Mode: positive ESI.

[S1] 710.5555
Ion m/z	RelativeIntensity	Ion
56.0499	7	C3H6N+
69.0700	8	C5H9+
81.0702	7	C6H9+
93.0699	7	C7H9+
95.0857	7	C7H11+
96.0808	11	C6H10N+
105.0696	6	C8H9+
107.0856	9	C8H11+
109.1016	6	C8H13+
147.1173	8	C11H15+
259.2433	16
276.2686	100	C19H34N+
294.2787	10	C19H36NO+
530.4908	12
Assignment: Ion formula C41H76NO8+; adduct and structure open. Likely class: Sphingolipids. Retention time: 568 s.

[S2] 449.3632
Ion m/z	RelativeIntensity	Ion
57.0704	28	C4H9+
69.0701	26	C5H9+
71.0857	37	C5H11+
81.0702	27	C6H9+
95.0856	35	C7H11+
99.0442	19	C5H7O2+
109.1009	24	C8H13+
111.0440	24	C6H7O2+
125.0598	33	C7H9O2+
163.0751	26	C10H11O2+
196.1109	19
403.3571	100	C27H47O2+ (loss of CH2O2)
413.3413	23	C28H45O2+ (loss of 2 H2O)
431.3530	57	C28H47O3+ (loss of H2O)
Assignment: Tentative composition C28H49O4+. Retention time: 547 s.

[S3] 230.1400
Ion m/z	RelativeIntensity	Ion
58.0655	1	C3H8N+
82.0652	1	C5H8N+
107.0605	2	C6H7N2+
124.0867	3	C6H10N3+
148.0868	25	C8H10N3+ (loss of C4H6N2)
149.0816	1
172.0868	2	C10H10N3+ (loss of C2H6N2)
189.1134	9	C10H13N4+ (loss of C2H3N)
213.1151	1
230.1400	100	C12H16N5+ precursor
Assignment: Ion formula C12H16N5+; adduct and structure open. Likely class: Diazines. Retention time: 709 s.

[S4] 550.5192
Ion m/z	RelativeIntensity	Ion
59.9370	4
78.9069	4
84.0064	5
100.0477	4
252.2686	20	C17H34N+
264.2683	100	C18H34N+
282.2790	13	C18H36NO+
305.9276	5
434.7029	5
532.5162	6
Assignment: ceramide; Cer 18:1;O2/17:1; C35H67NO3; [M+H]+. Retention time: 613 s.

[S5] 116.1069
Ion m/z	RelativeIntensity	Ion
70.0650	6	C4H8N+ (loss of C2H6O)
74.0603	15	C3H8NO+ (loss of C3H6)
74.0967	88	C4H12N+ (loss of C2H2O)
116.1069	100	C6H14NO+ precursor
Assignment: Ion formula C6H14NO+; adduct and structure open. Retention time: 571 s.

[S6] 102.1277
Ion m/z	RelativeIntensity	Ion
57.0704	2	C4H9+ (loss of C2H7N)
58.0656	4	C3H8N+ (loss of C3H8)
59.0608	1
60.0812	13	C3H10N+ (loss of C3H6)
72.0811	2	C4H10N+ (loss of C2H6)
74.0967	12	C4H12N+ (loss of C2H4)
102.1277	100	C6H16N+ precursor
Assignment: Ion formula C6H16N+; adduct and structure open. Likely class: Organonitrogen compounds. Retention time: 708 s.

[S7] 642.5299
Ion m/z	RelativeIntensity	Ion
60.0448	15	C2H6NO+
71.8848	5
88.0393	17	C3H6NO2+
106.0499	100	C3H8NO3+
238.0912	7	C8H16NO7+
356.2787	28	C20H38NO4+
365.0161	7
627.8004	6
Assignment: Ion formula C37H72NO7+; adduct and structure open. Likely class: Carboxylic acids and derivatives. Retention time: 600 s.

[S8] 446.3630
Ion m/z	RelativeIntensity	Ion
53.9612	2
69.0701	2	C5H9+
86.0770	3
136.0759	15	C8H10NO+
152.9615	3
165.0918	4	C10H13O2+
180.0655	4	C9H10NO3+
186.9412	3
269.0312	3
400.3571	49	C27H46NO+ (loss of CH2O2)
410.3411	6	C28H44NO+ (loss of 2 H2O)
428.3513	33	C28H46NO2+ (loss of H2O)
446.3630	100	C28H48NO3+ precursor
Assignment: Tentative composition C28H48NO3+. This ion alone may not settle the call. Retention time: 530 s.

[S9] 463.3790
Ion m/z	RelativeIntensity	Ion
57.0704	35	C4H9+
69.0702	21	C5H9+
71.0859	38	C5H11+
81.0700	21	C6H9+
83.0857	20	C6H11+
85.1015	23	C6H13+
95.0855	21	C7H11+
97.1014	20	C7H13+
127.0754	62	C7H11O2+
139.0754	100	C8H11O2+
177.0905	20	C11H13O2+
347.3312	21	C24H43O+
417.3734	22	C28H49O2+ (loss of CH2O2)
445.3664	42	C29H49O3+ (loss of H2O)
Assignment: Ion formula C29H51O4+; adduct and structure open. Retention time: 553 s.

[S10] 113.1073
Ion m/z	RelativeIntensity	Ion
58.0656	100	C3H8N+ (loss of C3H5N)
69.0451	19	C3H5N2+ (loss of C3H8)
72.0811	11	C4H10N+ (loss of C2H3N)
73.0889	3
83.0604	3
85.0761	17	C4H9N2+ (loss of C2H4)
113.1073	88	C6H13N2+ precursor
Assignment: C6H13N2+; most likely C6H12N2 as [M+H]+. No structure assigned. Likely class: Organonitrogen compounds. Retention time: 705 s.
Candidates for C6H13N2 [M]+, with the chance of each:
- cyanomethyl-ethyl-dimethylazanium, CC[N+](C)(C)CC#N 15%
- not listed 85%

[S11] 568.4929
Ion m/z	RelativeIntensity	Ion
69.0702	12	C5H9+
76.0396	100	C2H6NO2+
81.0701	15	C6H9+
83.0856	13	C6H11+
95.0856	15	C7H11+
97.1013	12	C7H13+
109.1010	8	C8H13+
121.1011	12	C9H13+
135.1168	14	C10H15+
233.2276	12
251.2385	8
280.2633	7	C18H34NO+
326.2689	70	C19H36NO3+
344.2799	16	C19H38NO4+
Assignment: Ion formula C34H66NO5+; adduct and structure open. Likely class: Carboxylic acids and derivatives. Retention time: 618 s.

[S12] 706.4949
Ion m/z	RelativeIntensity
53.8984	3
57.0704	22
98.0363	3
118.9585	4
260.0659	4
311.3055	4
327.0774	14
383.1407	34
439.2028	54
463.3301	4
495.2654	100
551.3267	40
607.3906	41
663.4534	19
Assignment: Unknown. Retention time: 638 s.

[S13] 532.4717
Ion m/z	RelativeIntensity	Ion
55.0184	7	C3H3O+
83.0986	5
252.0168	7
390.3719	16	C26H48NO+
489.2708	6
514.4617	19	C34H60NO2+ (loss of H2O)
532.4725	100	C34H62NO3+ precursor
Assignment: Ion formula C34H62NO3+; adduct and structure open. Retention time: 668 s.

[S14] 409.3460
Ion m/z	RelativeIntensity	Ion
69.0702	18	C5H9+
81.0698	15	C6H9+
83.0857	17	C6H11+
95.0855	26	C7H11+
109.1012	20	C8H13+
121.0647	100	C8H9O+
121.1015	12	C9H13+
123.1165	10	C9H15+
135.1164	14	C10H15+
147.0805	14	C10H11O+
149.1325	13	C11H17+
161.0963	8	C11H13O+
163.1485	9	C12H19+
240.8862	8
Assignment: Ion formula C29H45O+; adduct and structure open. Likely class: Steroids and steroid derivatives. Retention time: 584 s.

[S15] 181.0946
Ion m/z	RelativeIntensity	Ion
96.0783	14	C4H11NNa+ (loss of C3H3NO2)
108.0055	12	C3H3NNaO2+ (loss of C4H11N)
116.9715	2
121.0739	2	C5H10N2Na+ (loss of C2H4O2)
123.0804	3
140.0681	7	C5H11NNaO2+ (loss of C2H3N)
165.0715	2
166.0777	2
181.0946	100	C7H14N2NaO2+ precursor
Assignment: C7H14N2NaO2+; most likely C7H14N2O2 as [M+Na]+. No structure assigned. Retention time: 709 s.
Candidates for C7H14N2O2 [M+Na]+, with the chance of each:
- N-(diethylcarbamoyl)acetamide, CCN(CC)C(=O)NC(C)=O 27%
- not listed 73%

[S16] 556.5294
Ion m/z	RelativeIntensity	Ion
60.0448	35	C2H6NO+
67.0547	19	C5H7+
69.0702	18	C5H9+
70.0654	13	C4H8N+
81.0701	26	C6H9+
83.0856	20	C6H11+
95.0856	32	C7H11+
97.1013	20	C7H13+
109.1011	17	C8H13+
240.2685	14	C16H34N+
252.2684	52	C17H34N+
270.2790	87	C17H36NO+
520.5086	31	C34H66NO2+ (loss of 2 H2O)
538.5192	100	C34H68NO3+ (loss of H2O)
Assignment: C34H70NO4+; most likely C34H69NO4 as [M+H]+. No structure assigned. Likely class: Sphingolipids. Retention time: 605 s.

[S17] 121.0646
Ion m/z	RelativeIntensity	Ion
53.0391	3	C4H5+ (loss of C4H4O)
77.0389	2	C6H5+ (loss of C2H4O)
91.0542	27	C7H7+ (loss of CH2O)
93.0699	28	C7H9+ (loss of CO)
95.0493	16	C6H7O+ (loss of C2H2)
103.0542	3	C8H7+ (loss of H2O)
105.0447	4
121.0648	100	C8H9O+ precursor
Assignment: Ion formula C8H9O+; adduct and structure open. Likely class: Benzene and substituted derivatives. Co-elutes with S14, which gives this ion as a fragment: possibly formed in the source. Retention time: 583 s.

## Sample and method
Source given for the study: environmental samples
Instrument: Q Exactive
Preparation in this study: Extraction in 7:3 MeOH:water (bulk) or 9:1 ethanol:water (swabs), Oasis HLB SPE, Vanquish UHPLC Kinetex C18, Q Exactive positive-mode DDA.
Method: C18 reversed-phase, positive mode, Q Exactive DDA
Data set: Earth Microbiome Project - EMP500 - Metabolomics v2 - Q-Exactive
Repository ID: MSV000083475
